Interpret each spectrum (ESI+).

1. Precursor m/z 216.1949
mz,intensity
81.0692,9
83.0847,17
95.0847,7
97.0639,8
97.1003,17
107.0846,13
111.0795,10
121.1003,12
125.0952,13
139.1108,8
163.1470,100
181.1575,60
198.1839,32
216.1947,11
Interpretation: Composition C12H26NO2+; not identified further. Retention time: 5.9 min.
Peak formulas, by exact mass: 216.1947: C12H26NO2+ precursor | 198.1839: C12H24NO+ | 181.1575: C12H21O+ | 163.1470: C12H19+ | 139.1108: C9H15O+ | 121.1003: C9H13+ | 111.0795: C7H11O+ | 107.0846: C8H11+ | 97.1003: C7H13+ | 97.0639: C6H9O+ | 95.0847: C7H11+ | 83.0847: C6H11+ | 81.0692: C6H9+

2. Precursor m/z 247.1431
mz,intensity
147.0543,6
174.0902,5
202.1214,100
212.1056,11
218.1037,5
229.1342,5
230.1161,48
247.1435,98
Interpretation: Composition C14H19N2O2+; not identified further. Retention time: 4.4 min.
Peak formulas, by exact mass: 247.1435: C14H19N2O2+ precursor | 230.1161: C14H16NO2+ | 212.1056: C14H14NO+ | 202.1214: C13H16NO+ | 174.0902: C11H12NO+ | 147.0543: C8H7N2O+

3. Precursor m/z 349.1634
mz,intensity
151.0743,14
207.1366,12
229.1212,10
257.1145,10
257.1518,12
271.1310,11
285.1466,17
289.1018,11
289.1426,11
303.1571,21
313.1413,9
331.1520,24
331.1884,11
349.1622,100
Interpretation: Composition C19H25O6+; not identified further. Retention time: 5.3 min.
Peak formulas, by exact mass: 349.1622: C19H25O6+ precursor | 331.1520: C19H23O5+ | 313.1413: C19H21O4+ | 303.1571: C18H23O4+ | 285.1466: C18H21O3+ | 271.1310: C17H19O3+ | 257.1518: C17H21O2+ | 257.1145: C16H17O3+ | 229.1212: C15H17O2+ | 207.1366: C13H19O2+ | 151.0743: C9H11O2+

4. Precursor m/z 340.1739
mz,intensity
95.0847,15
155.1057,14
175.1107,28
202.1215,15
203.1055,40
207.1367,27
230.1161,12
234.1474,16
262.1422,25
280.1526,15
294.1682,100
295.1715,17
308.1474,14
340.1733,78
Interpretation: C17H26NO6+; most likely C17H25NO6 as [M+H]+. No structure assigned. Class: Carboxylic acids and derivatives. Retention time: 4.5 min.
Peak formulas, by exact mass: 340.1733: C17H26NO6+ precursor | 308.1474: C16H22NO5+ | 294.1682: C16H24NO4+ | 280.1526: C15H22NO4+ | 262.1422: C15H20NO3+ | 234.1474: C14H20NO2+ | 230.1161: C14H16NO2+ | 207.1367: C13H19O2+ | 203.1055: C13H15O2+ | 202.1215: C13H16NO+ | 175.1107: C12H15O+ | 155.1057: C9H15O2+ | 95.0847: C7H11+

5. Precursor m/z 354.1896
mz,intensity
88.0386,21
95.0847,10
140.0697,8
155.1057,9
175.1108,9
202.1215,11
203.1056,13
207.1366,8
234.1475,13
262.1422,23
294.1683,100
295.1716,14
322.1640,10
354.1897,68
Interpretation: C18H28NO6+; most likely C18H27NO6 as [M+H]+. No structure assigned. Retention time: 4.8 min.
Ranked candidates for C18H27NO6 [M+H]+: COC(=O)CC1C(C(C)=CC=CC(C)C(=O)OC)CNC1C(=O)OC (in silico), p=0.14 | something else, p=0.86
Peak formulas, by exact mass: 354.1897: C18H28NO6+ precursor | 294.1683: C16H24NO4+ | 262.1422: C15H20NO3+ | 234.1475: C14H20NO2+ | 207.1366: C13H19O2+ | 203.1056: C13H15O2+ | 202.1215: C13H16NO+ | 175.1108: C12H15O+ | 155.1057: C9H15O2+ | 140.0697: C7H10NO2+ | 95.0847: C7H11+ | 88.0386: C3H6NO2+

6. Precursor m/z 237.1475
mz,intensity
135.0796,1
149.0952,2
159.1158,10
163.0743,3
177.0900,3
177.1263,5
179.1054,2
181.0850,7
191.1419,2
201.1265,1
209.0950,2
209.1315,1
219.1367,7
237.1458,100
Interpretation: Composition C14H21O3+; not identified further. Retention time: 5.8 min.
Peak formulas, by exact mass: 237.1458: C14H21O3+ precursor | 219.1367: C14H19O2+ | 201.1265: C14H17O+ | 191.1419: C13H19O+ | 181.0850: C10H13O3+ | 179.1054: C11H15O2+ | 177.1263: C12H17O+ | 177.0900: C11H13O2+ | 163.0743: C10H11O2+ | 159.1158: C12H15+ | 149.0952: C10H13O+ | 135.0796: C9H11O+

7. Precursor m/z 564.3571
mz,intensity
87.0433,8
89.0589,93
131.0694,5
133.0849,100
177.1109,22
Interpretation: Level 3: C24H50O13 | [M+NH4]+ | dodecaethylene glycol or isomer | OCCOCCOCCOCCOCCOCCOCCOCCOCCOCCOCCOCCO. Retention time: 4.0 min.
Peak formulas, by exact mass: 177.1109: C8H17O4+ | 133.0849: C6H13O3+ | 131.0694: C6H11O3+ | 89.0589: C4H9O2+ | 87.0433: C4H7O2+

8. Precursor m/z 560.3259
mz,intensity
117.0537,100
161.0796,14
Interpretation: C24H50NO13+; most likely C24H46O13 as [M+NH4]+. No structure assigned. Retention time: 5.1 min.
Ranked candidates for C24H46O13 [M+NH4]+: CCOC(=O)CCOCCOCCOCCOCCOCCOCCOCCOCCOCC(=O)OC, p=0.39 | COC(=O)CCOCCOCCOCCOCCOCCOCCOCCOCCOCCC(=O)OC, p=0.05 | something else, p=0.56
Peak formulas, by exact mass: 161.0796: C7H13O4+ | 117.0537: C5H9O3+

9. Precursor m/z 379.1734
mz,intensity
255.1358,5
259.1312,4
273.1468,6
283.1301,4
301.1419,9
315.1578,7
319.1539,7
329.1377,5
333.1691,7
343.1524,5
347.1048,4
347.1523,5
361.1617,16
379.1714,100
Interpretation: C20H27O7+; most likely C20H26O7 as [M+H]+. No structure assigned. Retention time: 5.8 min.
Peak formulas, by exact mass: 379.1714: C20H27O7+ precursor | 361.1617: C20H25O6+ | 343.1524: C20H23O5+ | 315.1578: C19H23O4+ | 301.1419: C18H21O4+ | 283.1301: C18H19O3+ | 273.1468: C17H21O3+ | 259.1312: C16H19O3+ | 255.1358: C17H19O2+

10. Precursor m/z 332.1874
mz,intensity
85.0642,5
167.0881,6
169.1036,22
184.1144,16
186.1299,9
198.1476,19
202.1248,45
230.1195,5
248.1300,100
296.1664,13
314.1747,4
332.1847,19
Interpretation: C16H30NO4S+; most likely C16H29NO4S as [M+H]+. No structure assigned. Retention time: 6.1 min.
Peak formulas, by exact mass: 332.1847: C16H30NO4S+ precursor | 296.1664: C16H26NO2S+ | 248.1300: C11H22NO3S+ | 230.1195: C11H20NO2S+ | 202.1248: C10H20NOS+ | 198.1476: C11H20NO2+ | 186.1299: C10H20NS+ | 184.1144: C10H18NS+ | 169.1036: C10H17S+ | 167.0881: C10H15S+ | 85.0642: C5H9O+

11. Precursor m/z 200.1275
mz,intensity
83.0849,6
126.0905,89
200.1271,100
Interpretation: C10H18NO3+; most likely C10H17NO3 as [M+H]+. No structure assigned. Retention time: 4.8 min.
Peak formulas, by exact mass: 200.1271: C10H18NO3+ precursor | 126.0905: C7H12NO+ | 83.0849: C6H11+

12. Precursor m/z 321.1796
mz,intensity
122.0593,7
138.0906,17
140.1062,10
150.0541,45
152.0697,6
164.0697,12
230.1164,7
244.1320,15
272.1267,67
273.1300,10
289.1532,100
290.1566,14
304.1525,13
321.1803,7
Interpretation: C17H25N2O4+; most likely C17H24N2O4 as [M+H]+. No structure assigned. Retention time: 5.9 min.
Peak formulas, by exact mass: 321.1803: C17H25N2O4+ precursor | 304.1525: C17H22NO4+ | 289.1532: C16H21N2O3+ | 272.1267: C16H18NO3+ | 244.1320: C15H18NO2+ | 230.1164: C14H16NO2+ | 164.0697: C9H10NO2+ | 152.0697: C8H10NO2+ | 150.0541: C8H8NO2+ | 140.1062: C8H14NO+ | 138.0906: C8H12NO+ | 122.0593: C7H8NO+

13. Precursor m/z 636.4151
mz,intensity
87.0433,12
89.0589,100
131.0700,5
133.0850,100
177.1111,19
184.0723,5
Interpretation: C28H62NO14+; most likely C28H58O14 as [M+NH4]+. No structure assigned. Retention time: 4.2 min.
Ranked candidates for C28H58O14 [M+NH4]+: CCOCCOCCOCCOCCOCCOCCOCCOCCOCCOCCOCCOCCOCCO, p=0.19 | OCCOCCOCCOCCOCCOCCOCCCCOCCOCCOCCOCCOCCOCCO (in silico), p=0.13 | something else, p=0.68
Peak formulas, by exact mass: 177.1111: C8H17O4+ | 133.0850: C6H13O3+ | 131.0700: C6H11O3+ | 89.0589: C4H9O2+ | 87.0433: C4H7O2+

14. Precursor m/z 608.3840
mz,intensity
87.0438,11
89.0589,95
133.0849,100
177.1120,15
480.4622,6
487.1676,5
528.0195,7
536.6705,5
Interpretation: Best structure, with high confidence: HO-PEG13-OH, OCCOCCOCCOCCOCCOCCOCCOCCOCCOCCOCCOCCOCCO (C26H54O14, [M+NH4]+). Retention time: 4.2 min.
Ranked candidates for C26H54O14 [M+NH4]+: HO-PEG13-OH, OCCOCCOCCOCCOCCOCCOCCOCCOCCOCCOCCOCCOCCO, p=0.96 | something else, p=0.04
Peak formulas, by exact mass: 133.0849: C6H13O3+ | 89.0589: C4H9O2+ | 87.0438: C4H7O2+

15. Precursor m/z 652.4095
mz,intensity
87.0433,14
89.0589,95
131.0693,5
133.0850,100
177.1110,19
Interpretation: C28H58O15, [M+NH4]+: HO-PEG14-OH or an isomer (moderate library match). OCCOCCOCCOCCOCCOCCOCCOCCOCCOCCOCCOCCOCCOCCO. Retention time: 4.3 min.
Peak formulas, by exact mass: 177.1110: C8H17O4+ | 133.0850: C6H13O3+ | 131.0693: C6H11O3+ | 89.0589: C4H9O2+ | 87.0433: C4H7O2+

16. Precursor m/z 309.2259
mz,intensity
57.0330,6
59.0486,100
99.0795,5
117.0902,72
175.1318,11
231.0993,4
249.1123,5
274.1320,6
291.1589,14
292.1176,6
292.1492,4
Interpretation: C15H33O6+; most likely C15H32O6 as [M+H]+. No structure assigned. Retention time: 5.0 min.
Ranked candidates for C15H32O6 [M+H]+: PPG (5), CC(O)COC(C)COC(C)COC(C)COC(C)CO, p=0.30 | CC(O)COCC(C)OC(C)COCC(C)OC(C)CO, p=0.04 | CC(O)COC(C)COCC(C)OCC(C)OCC(C)O, p=0.04 | something else, p=0.62
Peak formulas, by exact mass: 175.1318: C9H19O3+ | 117.0902: C6H13O2+ | 99.0795: C6H11O+ | 59.0486: C3H7O+ | 57.0330: C3H5O+

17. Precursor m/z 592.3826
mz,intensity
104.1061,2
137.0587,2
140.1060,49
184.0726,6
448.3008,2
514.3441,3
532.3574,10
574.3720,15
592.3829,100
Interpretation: Composition C33H54NO8+; not identified further. Retention time: 6.1 min.
Peak formulas, by exact mass: 592.3829: C33H54NO8+ precursor | 184.0726: C9H12O4+• | 140.1060: C8H14NO+ | 137.0587: C8H9O2+ | 104.1061: C5H14NO+

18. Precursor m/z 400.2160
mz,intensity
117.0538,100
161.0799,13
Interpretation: C16H34NO10+; most likely C16H30O10 as [M+NH4]+. No structure assigned. Class: Carboxylic acids and derivatives. Retention time: 4.5 min.
Ranked candidates for C16H30O10 [M+NH4]+: COC(=O)COCCOCCOCCOCCOCCOCC(=O)OC, p=0.47 | O=C(O)CCOCCOCCOCCOCCOCCOCCC(=O)O, p=0.04 | something else, p=0.49
Peak formulas, by exact mass: 161.0799: C7H13O4+ | 117.0538: C5H9O3+

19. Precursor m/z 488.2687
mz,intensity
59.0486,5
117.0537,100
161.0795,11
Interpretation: C20H42NO12+; most likely C20H38O12 as [M+NH4]+. No structure assigned. Class: Carboxylic acids and derivatives. Retention time: 4.9 min.
Ranked candidates for C20H38O12 [M+NH4]+: COC(=O)COCCOCCOCCOCCOCCOCCOCCOCC(=O)OC, p=0.46 | O=C(O)CCOCCOCCOCCOCCOCCOCCOCCOCCC(=O)O, p=0.08 | something else, p=0.46
Peak formulas, by exact mass: 161.0795: C7H13O4+ | 117.0537: C5H9O3+ | 59.0486: C3H7O+

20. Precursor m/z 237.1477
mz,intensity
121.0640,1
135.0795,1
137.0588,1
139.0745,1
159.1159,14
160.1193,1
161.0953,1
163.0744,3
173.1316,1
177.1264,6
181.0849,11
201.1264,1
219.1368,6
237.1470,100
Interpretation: Composition C14H21O3+; not identified further. Retention time: 5.4 min.
Peak formulas, by exact mass: 237.1470: C14H21O3+ precursor | 219.1368: C14H19O2+ | 201.1264: C14H17O+ | 181.0849: C10H13O3+ | 177.1264: C12H17O+ | 173.1316: C13H17+ | 163.0744: C10H11O2+ | 161.0953: C11H13O+ | 159.1159: C12H15+ | 139.0745: C8H11O2+ | 137.0588: C8H9O2+ | 135.0795: C9H11O+ | 121.0640: C8H9O+

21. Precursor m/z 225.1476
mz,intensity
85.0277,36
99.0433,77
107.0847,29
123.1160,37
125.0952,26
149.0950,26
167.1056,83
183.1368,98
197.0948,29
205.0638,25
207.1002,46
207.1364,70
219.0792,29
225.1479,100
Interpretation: Composition C13H21O3+; not identified further. Retention time: 4.6 min.
Peak formulas, by exact mass: 225.1479: C13H21O3+ precursor | 207.1364: C13H19O2+ | 183.1368: C11H19O2+ | 167.1056: C10H15O2+ | 149.0950: C10H13O+ | 125.0952: C8H13O+ | 123.1160: C9H15+ | 107.0847: C8H11+ | 99.0433: C5H7O2+ | 85.0277: C4H5O2+

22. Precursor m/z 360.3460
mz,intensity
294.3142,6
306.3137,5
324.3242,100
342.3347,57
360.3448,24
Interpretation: C21H46NO3+; most likely C21H45NO3 as [M+H]+. No structure assigned. Retention time: 5.6 min.
Peak formulas, by exact mass: 360.3448: C21H46NO3+ precursor | 342.3347: C21H44NO2+ | 324.3242: C21H42NO+ | 306.3137: C21H40N+ | 294.3142: C20H40N+

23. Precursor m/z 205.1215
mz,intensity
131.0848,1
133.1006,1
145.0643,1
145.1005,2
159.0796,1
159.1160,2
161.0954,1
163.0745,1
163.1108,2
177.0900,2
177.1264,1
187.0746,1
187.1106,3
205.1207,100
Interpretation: Composition C13H17O2+; not identified further. Retention time: 5.3 min.
Peak formulas, by exact mass: 205.1207: C13H17O2+ precursor | 187.1106: C13H15O+ | 177.1264: C12H17O+ | 177.0900: C11H13O2+ | 163.1108: C11H15O+ | 163.0745: C10H11O2+ | 161.0954: C11H13O+ | 159.1160: C12H15+ | 159.0796: C11H11O+ | 145.1005: C11H13+ | 145.0643: C10H9O+ | 133.1006: C10H13+ | 131.0848: C10H11+

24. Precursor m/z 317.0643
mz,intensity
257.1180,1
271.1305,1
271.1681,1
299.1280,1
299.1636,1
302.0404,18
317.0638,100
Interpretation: Composition C16H13O7+; not identified further. Class: Flavonoids. Retention time: 5.6 min.
Peak formulas, by exact mass: 317.0638: C16H13O7+ precursor | 302.0404: C15H10O7+•

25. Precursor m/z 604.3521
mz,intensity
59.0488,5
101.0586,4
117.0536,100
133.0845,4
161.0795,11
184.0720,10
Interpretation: C26H54NO14+; most likely C26H50O14 as [M+NH4]+. No structure assigned. Retention time: 5.2 min.
Ranked candidates for C26H50O14 [M+NH4]+: CCOC(=O)CCOCCOCCOCCOCCOCCOCCOCCOCCOCCOCC(=O)OC, p=0.46 | COC(=O)CCOCCOCCOCCOCCOCCOCCOCCOCCOCCOCCC(=O)OC, p=0.14 | something else, p=0.40
Peak formulas, by exact mass: 161.0795: C7H13O4+ | 133.0845: C6H13O3+ | 117.0536: C5H9O3+ | 101.0586: C5H9O2+ | 59.0488: C3H7O+

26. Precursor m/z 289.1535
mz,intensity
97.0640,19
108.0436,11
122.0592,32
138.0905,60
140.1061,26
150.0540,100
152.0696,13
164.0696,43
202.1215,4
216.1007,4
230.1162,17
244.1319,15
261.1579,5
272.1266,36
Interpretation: Unassigned. Retention time: 5.9 min.

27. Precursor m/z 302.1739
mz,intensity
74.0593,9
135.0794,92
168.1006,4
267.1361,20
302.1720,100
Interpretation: Composition C18H24NO3+; not identified further. Retention time: 5.0 min.
Peak formulas, by exact mass: 302.1720: C18H24NO3+ precursor | 267.1361: C18H19O2+ | 168.1006: C9H14NO2+ | 135.0794: C9H11O+ | 74.0593: C3H8NO+

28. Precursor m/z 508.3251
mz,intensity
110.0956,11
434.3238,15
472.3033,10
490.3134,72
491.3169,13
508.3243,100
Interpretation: Composition C28H46NO7+; not identified further. Retention time: 5.5 min.
Peak formulas, by exact mass: 508.3243: C28H46NO7+ precursor | 490.3134: C28H44NO6+ | 472.3033: C28H42NO5+ | 434.3238: C26H44NO4+ | 110.0956: C7H12N+

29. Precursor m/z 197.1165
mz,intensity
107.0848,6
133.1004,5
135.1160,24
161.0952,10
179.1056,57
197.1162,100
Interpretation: C11H16O3, seen as [M+H]+. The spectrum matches Loliolide, CC1(C)CC(O)CC2(C)OC(=O)C=C12 (MSI level 2). Retention time: 4.0 min.
Peak formulas, by exact mass: 197.1162: C11H17O3+ precursor | 179.1056: C11H15O2+ | 161.0952: C11H13O+ | 135.1160: C10H15+ | 133.1004: C10H13+ | 107.0848: C8H11+

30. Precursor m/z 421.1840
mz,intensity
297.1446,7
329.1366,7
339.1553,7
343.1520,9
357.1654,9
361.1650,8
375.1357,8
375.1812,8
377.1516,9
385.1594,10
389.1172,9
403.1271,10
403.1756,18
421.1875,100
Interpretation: No annotation. Retention time: 5.2 min.

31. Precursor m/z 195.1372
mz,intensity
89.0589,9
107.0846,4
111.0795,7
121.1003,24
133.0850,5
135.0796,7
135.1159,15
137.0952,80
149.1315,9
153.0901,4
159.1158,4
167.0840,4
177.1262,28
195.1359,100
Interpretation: Composition C12H19O2+; not identified further. Retention time: 6.0 min.
Peak formulas, by exact mass: 195.1359: C12H19O2+ precursor | 177.1262: C12H17O+ | 159.1158: C12H15+ | 153.0901: C9H13O2+ | 149.1315: C11H17+ | 137.0952: C9H13O+ | 135.1159: C10H15+ | 135.0796: C9H11O+ | 121.1003: C9H13+ | 111.0795: C7H11O+ | 107.0846: C8H11+

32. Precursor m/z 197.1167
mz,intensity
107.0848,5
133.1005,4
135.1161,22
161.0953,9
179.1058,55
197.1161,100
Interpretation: [M+H]+ of Loliolide (C11H16O3); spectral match. CC1(C)CC(O)CC2(C)OC(=O)C=C12 A positional isomer or stereoisomer could give the same spectrum. Retention time: 4.3 min.
Peak formulas, by exact mass: 197.1161: C11H17O3+ precursor | 179.1058: C11H15O2+ | 161.0953: C11H13O+ | 135.1161: C10H15+ | 133.1005: C10H13+ | 107.0848: C8H11+

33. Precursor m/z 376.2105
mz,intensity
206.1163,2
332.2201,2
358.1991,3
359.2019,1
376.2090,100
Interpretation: Composition C21H30NO5+; not identified further. Retention time: 4.3 min.
Peak formulas, by exact mass: 376.2090: C21H30NO5+ precursor | 358.1991: C21H28NO4+ | 332.2201: C20H30NO3+ | 206.1163: C12H16NO2+

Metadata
Source given for the study: environmental samples
Acquired on: LTQ Orbitrap Elite
Material: seawater or river water, PPL solid-phase extract
Project: IB2020 Ocean-Air transport Non-targted MS/MS pos/neg mode (Full Dataset)
